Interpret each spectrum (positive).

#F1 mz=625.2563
main peaks [above 20% of base peak]:
121.065 [C8H9O+] / 201.055 [C12H9O3+] / 488.171 [C28H26NO7+]
other peaks [below 20%]:
92.046 / 297.114 [C18H17O4+] / 323.092 [C19H15O5+] / 351.088 [C20H15O6+] / 357.948 / 544.683 / 555.724
Likely formula C36H36N2O8 ([M+H]+, ion C36H37N2O8+). Confidence 0.97. Retention time: 3.5 min.
Chance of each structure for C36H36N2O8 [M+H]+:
- Cannabisin D, COc1cc(C2c3cc(O)c(OC)cc3C=C(C(=O)NCCc3ccc(O)cc3)C2C(=O)NCCc2ccc(O)cc2)ccc1O (0.10)
- Grossamide or its isomer, COc1cc(C2Oc3c(OC)cc(C=CC(=O)NCCc4ccc(O)cc4)cc3C2C(=O)NCCc2ccc(O)cc2)ccc1O (0.09)
- Heliotropamide, COc1cc(C=C2C(=O)N(CCc3ccc(O)cc3)C(c3ccc(O)c(OC)c3)C2C(=O)NCCc2ccc(O)cc2)ccc1O (0.05)
- COc1cc(C=C(C(=O)NCCc2ccc(O)cc2)C(=Cc2ccc(O)c(OC)c2)C(=O)NCCc2ccc(O)cc2)ccc1O (0.05)
- COc1cc(C2c3cc(O)c(OC)cc3C(=CC(=O)NCCc3ccc(O)cc3)C2C(=O)NCCc2ccc(O)cc2)ccc1O (0.05)
- other (0.66)

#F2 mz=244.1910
main peaks [above 20% of base peak]:
180.175 [C12H22N+ loss of CH2O2 + H2O] / 226.181 [C13H24NO2+ loss of H2O]
other peaks [below 20%]:
81.070 [C6H9+] / 83.086 [C6H11+] / 95.086 [C7H11+] / 97.101 [C7H13+] / 107.085 [C8H11+] / 121.101 [C9H13+] / 163.148 [C12H19+ loss of CH7NO3] / 173.133 [C13H17+ loss of H9NO3] / 181.159 [C12H21O+ loss of CH5NO2] / 198.185 / 208.170 [C13H22NO+ loss of 2 H2O]
Likely formula C13H25NO3 ([M+H]+, ion C13H26NO3+). Likely class: Fatty Acyls. Confidence 0.98. Retention time: 3.7 min.
Chance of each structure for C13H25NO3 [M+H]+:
- 13-amino-13-oxotridecanoic acid, NC(=O)CCCCCCCCCCCC(=O)O (in silico) (0.21)
- other (0.79)

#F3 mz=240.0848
main peaks [above 20% of base peak]:
87.044 [C4H7O2+] / 158.081 [C7H12NO3+ loss of C2H3NaO2] / 172.097 [C8H14NO3+ loss of CHNaO2]
other peaks [below 20%]:
86.060 / 240.084 [precursor]
Likely formula C9H15NO5 ([M+Na]+, ion C9H15NNaO5+). Likely class: Carboxylic acids and derivatives. Another ion of the same compound would help confirm this. Confidence 0.92. Retention time: 3.8 min.

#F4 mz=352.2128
main peaks [above 20% of base peak]:
116.071 [C5H10NO2+] / 306.206 [C18H28NO3+ loss of CH2O2]
other peaks [below 20%]:
109.101 / 149.133 / 151.148 / 167.143 / 195.138 [C12H19O2+] / 334.202 [C19H28NO4+ loss of H2O] / 352.212 [precursor]
Likely formula C19H29NO5 ([M+H]+, ion C19H30NO5+). Likely class: Carboxylic acids and derivatives. Confidence 0.94. Retention time: 4.0 min.

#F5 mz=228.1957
main peaks [above 20% of base peak]:
81.070 [C6H9+] / 83.086 [C6H11+] / 95.086 [C7H11+] / 97.101 [C7H13+] / 109.101 [C8H13+] / 119.085 [C9H11+] / 133.101 [C10H13+ loss of C3H13NO2] / 175.149 [C13H19+ loss of 2 H2O + NH3] / 193.159 [C13H21O+ loss of H2O + NH3]
other peaks [below 20%]:
93.070 [C7H9+] / 106.924 / 111.080 [C7H11O+] / 123.117 [C9H15+] / 151.149 [C11H19+ loss of C2H7NO2] / 228.196 [precursor]
Composition C13H26NO2+; not identified further. Likely class: Fatty Acyls. Confidence 1.00. Retention time: 4.1 min.

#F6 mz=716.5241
main peaks [above 20% of base peak]:
81.070 [C6H9+] / 95.085 [C7H11+] / 575.505 [C37H67O4+]
other peaks [below 20%]:
83.086 [C6H11+] / 109.101 [C8H13+] / 123.117 [C9H15+] / 308.668 / 310.187 / 347.192 / 392.227 / 407.294 [C21H44O5P+] / 429.905 / 447.351 / 459.864
Fragments are those of a phosphatidylethanolamine. Mass fits PE 34:2, C39H74NO8P, as [M+H]+. Only the total of carbons and double bonds is known. Retention time: 4.1 min.

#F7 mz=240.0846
main peaks [above 20% of base peak]:
87.044 [C4H7O2+] / 158.081 [C7H12NO3+ loss of C2H3NaO2] / 172.097 [C8H14NO3+ loss of CHNaO2]
other peaks [below 20%]:
86.060 [C4H8NO+] / 180.063 / 240.084 [precursor]
Likely formula C9H15NO5 ([M+Na]+, ion C9H15NNaO5+). Likely class: Carboxylic acids and derivatives. Another ion of the same compound would help confirm this. Confidence 0.92. Retention time: 4.1 min.

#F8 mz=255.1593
main peaks [above 20% of base peak]:
195.138 [C12H19O2+ loss of C2H4O2]
other peaks [below 20%]:
83.086 / 95.086 [C7H11+] / 109.101 [C8H13+] / 111.080 / 125.096 / 135.080 / 137.096 [C9H13O+] / 139.075 [C8H11O2+] / 149.133 [C11H17+] / 151.148 [C11H19+] / 153.091 / 167.143 [C11H19O+ loss of C3H4O3] / 173.100 / 191.143 [C13H19O+ loss of CH2O2 + H2O] / 193.159 / 237.149 / 255.159 [precursor]
Composition C14H23O4+; not identified further. Confidence 0.99. Retention time: 4.2 min.

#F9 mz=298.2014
main peaks [above 20% of base peak]:
136.112 [C9H14N+] / 182.118 [C10H16NO2+] / 238.180 [C14H24NO2+ loss of C2H4O2] / 256.191 [C14H26NO3+ loss of C2H2O] / 298.201 [precursor]
other peaks [below 20%]:
98.851 / 109.101 [C8H13+] / 119.086 [C9H11+] / 134.068 / 137.096 / 154.122 / 165.091 [C10H13O2+] / 178.124 [C11H16NO+] / 196.134 [C11H18NO2+] / 206.118 / 224.130 [C12H18NO3+ loss of C4H10O]
Tentative composition C16H28NO4+. Confidence 0.81. Retention time: 4.2 min.

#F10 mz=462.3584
main peaks [above 20% of base peak]:
219.175 [C15H23O+] / 362.270 [C22H36NO3+] / 462.357 [precursor]
other peaks [below 20%]:
102.092 [C5H12NO+] / 135.838 / 210.113 [C11H16NO3+] / 221.158 / 233.077 / 266.175 [C15H24NO3+] / 272.866 / 306.203 / 322.238 [C19H32NO3+]
Likely formula C28H47NO4 ([M+H]+, ion C28H48NO4+). Confidence 0.96. Retention time: 4.5 min.
Chance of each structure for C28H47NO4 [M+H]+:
- CC(C)(C)c1cc(CCC(=O)OCCN2C(C)(C)CC(O)CC2(C)C)cc(C(C)(C)C)c1O (in silico) (0.21)
- CC(C)(C)c1cc(CCC(=O)OC2CC(C)(C)N(CCO)C(C)(C)C2)cc(C(C)(C)C)c1O (0.04)
- CCCCc1cc(CCC(=O)OCCN2C(C)(C)CC(O)CC2(C)C)cc(CCCC)c1O (0.04)
- other (0.71)

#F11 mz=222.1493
main peaks [above 20% of base peak]:
176.144 [C12H18N+ loss of CH2O2] / 222.148 [precursor]
other peaks [below 20%]:
87.044 [C4H7O2+] / 93.871 / 119.049 [C8H7O+] / 121.089 [C8H11N+•] / 163.076 [C10H11O2+ loss of C3H9N] / 178.123 [C11H16NO+ loss of C2H4O] / 179.210
Composition C13H20NO2+; not identified further. Confidence 1.00. Retention time: 4.5 min.

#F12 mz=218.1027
main peaks [above 20% of base peak]:
87.044 [C4H7O2+] / 158.081 [C7H12NO3+ loss of C2H4O2]
other peaks [below 20%]:
86.060 [C4H8NO+] / 101.060 / 172.097 [C8H14NO3+ loss of CH2O2]
Likely formula C9H15NO5 ([M+H]+, ion C9H16NO5+). Confidence 0.96. Retention time: 4.6 min.

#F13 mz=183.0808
main peaks [above 20% of base peak]:
105.034 [C7H5O+ benzoyl]
other peaks [below 20%]:
95.049 [C6H7O+ loss of C7H4] / 113.964 / 131.974 / 141.959 / 159.969 / 183.081 [precursor]
C13H10O, seen as [M+H]+; assigned to Benzophenone, O=C(c1ccccc1)c1ccccc1. Likely class: Benzene and substituted derivatives. Confidence 0.94. Retention time: 4.8 min.
Chance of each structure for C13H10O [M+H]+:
- Benzophenone, O=C(c1ccccc1)c1ccccc1 (0.94)
- other (0.06)

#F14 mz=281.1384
main peaks [above 20% of base peak]:
107.086 [C8H11+] / 135.081 [C9H11O+]
other peaks [below 20%]:
81.034 [C5H5O+] / 83.049 [C5H7O+] / 85.029 [C4H5O2+] / 87.044 / 91.039 [C3H7O3+] / 91.054 / 99.044 / 109.065 / 111.044 [C6H7O2+] / 119.086 [C9H11+] / 129.055 [C6H9O3+] / 147.065 [C6H11O4+] / 172.097
Composition C15H21O5+; not identified further. Confidence 0.99. Retention time: 4.8 min.
Chance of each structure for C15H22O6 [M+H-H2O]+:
- Cc1ccc(C2OC(CO)C(O)C(C(O)CO)O2)cc1C (0.09)
- Cc1ccc(C2OCC(O)C(C(O)C(O)CO)O2)c(C)c1 (0.05)
- other (0.86)

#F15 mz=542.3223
main peaks [above 20% of base peak]:
86.097 [C5H12N+] / 104.107 [C5H14NO+] / 146.982 [C2H5NaO4P+] / 483.248 [C23H41NaO7P+ loss of C3H9N] / 542.323 [precursor]
other peaks [below 20%]:
81.070 / 81.975 / 93.070 / 95.086 / 109.101 / 337.275 [C21H37O3+] / 346.072 / 359.253
Likely formula C26H50NO7P ([M+Na]+, ion C26H50NNaO7P+). Likely class: Glycerophospholipids. Confidence 0.99. Retention time: 5.0 min.

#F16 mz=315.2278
main peaks [above 20% of base peak]:
136.112 [C9H14N+] / 149.060 [C9H9O2+] / 155.107 [C9H15O2+] / 164.108 [C10H14NO+] / 182.118 [C10H16NO2+] / 200.128 [C10H18NO3+] / 256.191 [C14H26NO3+ loss of C2H5NO]
other peaks [below 20%]:
105.033 / 109.102 [C8H13+] / 119.086 [C9H11+] / 137.096 [C9H13O+] / 187.935 / 211.170 [C13H23O2+] / 235.791 / 238.179 / 311.387
Composition C16H31N2O4+; not identified further. Confidence 1.00. Retention time: 5.0 min.

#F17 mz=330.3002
main peaks [above 20% of base peak]:
282.279 [C18H36NO+ loss of CH4O2] / 295.225 / 330.300 [precursor]
other peaks [below 20%]:
81.070 [C6H9+] / 86.060 [C4H8NO+] / 95.085 [C7H11+] / 97.101 [C7H13+] / 124.087 / 128.101 / 165.114 / 207.124 / 277.697 / 294.280 [C19H36NO+ loss of 2 H2O] / 312.290 [C19H38NO2+ loss of H2O]
Composition C19H40NO3+; not identified further. Confidence 0.99. Retention time: 5.1 min.

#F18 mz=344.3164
main peaks [above 20% of base peak]:
88.076 [C4H10NO+] / 282.279 [C18H36NO+ loss of C2H6O2] / 300.289 [C18H38NO2+ loss of C2H4O] / 344.317 [precursor]
other peaks [below 20%]:
81.070 / 83.086 [C6H11+] / 85.102 / 86.060 / 89.060 / 95.086 [C7H11+] / 97.101 [C7H13+] / 109.101 / 252.267 [C17H34N+ loss of C3H8O3] / 255.232 / 255.788 / 264.269 [C18H34N+ loss of C2H8O3] / 267.150 / 270.280 [C17H36NO+ loss of C3H6O2] / 297.020 / 300.255 / 308.293 / 326.305 [C20H40NO2+ loss of H2O]
Composition C20H42NO3+; not identified further. Confidence 0.99. Retention time: 5.1 min.

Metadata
Species: Zea mays
MS platform: Q-Exactive
Preparation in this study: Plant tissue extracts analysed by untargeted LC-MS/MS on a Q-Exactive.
This injection: treatment: uninoculated control; material: root; time: time point T3
Data set: Corn Time Laps II
Tags: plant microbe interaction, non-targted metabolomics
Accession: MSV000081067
